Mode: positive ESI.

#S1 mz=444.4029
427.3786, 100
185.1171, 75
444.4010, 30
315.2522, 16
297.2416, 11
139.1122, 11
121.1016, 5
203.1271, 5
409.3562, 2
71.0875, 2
Likely formula C26H50O4 ([M+NH4]+, ion C26H54NO4+). Likely class: Fatty Acyls. (p = 1.00). tR 337 s.
Ranked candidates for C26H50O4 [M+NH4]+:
Dioctyl sebacate, CCCCCCCCOC(=O)CCCCCCCCC(=O)OCCCCCCCC (0.30)
bis (2ethylhexyl) sebacate, CCCCC(CC)COC(=O)CCCCCCCCC(=O)OCC(CC)CCCC (0.09)
bis(6-methylheptyl) decanedioate, CC(C)CCCCCOC(=O)CCCCCCCCC(=O)OCCCCCC(C)C (0.07)
none of these (0.54)
Annotated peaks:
m/z 444.4010 precursor
m/z 427.3786 C26H51O4+ (NH3 lost)
m/z 315.2522 C18H35O4+ (C8H19N lost)
m/z 203.1271 C10H19O4+
m/z 185.1171 C10H17O3+
m/z 139.1122 C9H15O+
m/z 121.1016 C9H13+

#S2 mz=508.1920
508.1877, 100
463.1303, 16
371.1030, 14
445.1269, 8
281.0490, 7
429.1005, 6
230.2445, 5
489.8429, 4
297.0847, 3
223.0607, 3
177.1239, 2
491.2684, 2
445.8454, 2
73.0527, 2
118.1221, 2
Formula C25H23F2N7O3 ([M+H]+), rings plus double bonds: 17. No structure assigned. tR 128 s.
Annotated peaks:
m/z 508.1877 precursor
m/z 463.1303 C23H17F2N6O3+ (C2H7N lost)
m/z 371.1030 C20H13N5O3+•
m/z 297.0847 C17H11F2N2O+
m/z 281.0490 C11H7F2N4O3+
m/z 223.0607 C12H7N4O+
m/z 177.1239 C7H17N2O3+
m/z 118.1221 C6H16NO+

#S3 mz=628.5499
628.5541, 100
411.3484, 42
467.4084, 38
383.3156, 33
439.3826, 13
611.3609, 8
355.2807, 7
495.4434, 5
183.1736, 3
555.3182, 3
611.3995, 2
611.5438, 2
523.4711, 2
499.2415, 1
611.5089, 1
Level 3: TG 34:0 | C37H70O6 | [M+NH4]+. tR 497 s.
Annotated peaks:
m/z 628.5541 precursor
m/z 523.4711 C33H63O4+ (C4H11NO2 lost)
m/z 467.4084 C29H55O4+ (C8H19NO2 lost)
m/z 411.3484 C25H47O4+
m/z 383.3156 C23H43O4+
m/z 183.1736 C12H23O+

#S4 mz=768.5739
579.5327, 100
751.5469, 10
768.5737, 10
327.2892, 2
Likely formula C40H79O10P ([M+NH4]+, ion C40H83NO10P+). Likely class: Glycerophospholipids. (p = 0.98). tR 378 s.
Annotated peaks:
m/z 768.5737 precursor
m/z 751.5469 C40H80O10P+ (NH3 lost)
m/z 579.5327 C37H71O4+ (C3H12NO6P lost)

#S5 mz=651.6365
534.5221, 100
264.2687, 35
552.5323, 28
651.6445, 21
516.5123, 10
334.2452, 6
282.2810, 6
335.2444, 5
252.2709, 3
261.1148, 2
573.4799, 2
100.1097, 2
Lipid Cer 41:2;O2 (C41H79NO3, [M+NH4]+); chains and positions are not fixed. (p = 0.91). tR 431 s.
Annotated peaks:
m/z 651.6445 precursor
m/z 552.5323 C35H70NO3+ (C6H13N lost)
m/z 534.5221 C35H68NO2+ (C6H15NO lost)
m/z 264.2687 C18H34N+

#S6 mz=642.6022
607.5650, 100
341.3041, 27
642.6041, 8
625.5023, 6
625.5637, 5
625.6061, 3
Lipid: DG 18:0_18:0 (C39H76O5, [M+NH4]+). Branching and the place of the chain on the backbone are not determined. tR 535 s.
Annotated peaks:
m/z 642.6041 precursor
m/z 607.5650 C39H75O4+ (H2O + NH3 lost)
m/z 341.3041 C21H41O3+

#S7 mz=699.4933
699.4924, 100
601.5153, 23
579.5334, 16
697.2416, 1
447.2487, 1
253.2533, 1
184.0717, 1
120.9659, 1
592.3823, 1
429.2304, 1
Likely formula C37H73O8P ([M+Na]+, ion C37H73NaO8P+). Likely class: Glycerophospholipids. (p = 0.99). tR 532 s.
Annotated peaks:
m/z 699.4924 precursor
m/z 601.5153 C37H70NaO4+ (H3PO4 lost)
m/z 579.5334 C35H72NaO4+ (C2HO4P lost)

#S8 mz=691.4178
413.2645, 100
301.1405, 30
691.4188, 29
Ion formula C40H60NaO8+; adduct and structure open. (p = 0.94). tR 555 s.
Annotated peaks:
m/z 691.4188 precursor
m/z 413.2645 C24H38NaO4+
m/z 301.1405 C16H22NaO4+

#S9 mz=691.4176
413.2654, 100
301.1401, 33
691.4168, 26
Ion formula C40H60NaO8+; adduct and structure open. (p = 0.94). tR 683 s.
Annotated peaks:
m/z 691.4168 precursor
m/z 413.2654 C24H38NaO4+
m/z 301.1401 C16H22NaO4+

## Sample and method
Sample metadata: run type: standard; method: QTOF positive mode; material: lipid standards
Study: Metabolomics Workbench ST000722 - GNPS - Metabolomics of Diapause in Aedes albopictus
Keywords: Metabolomics Workbench, ST000722, MS analysis
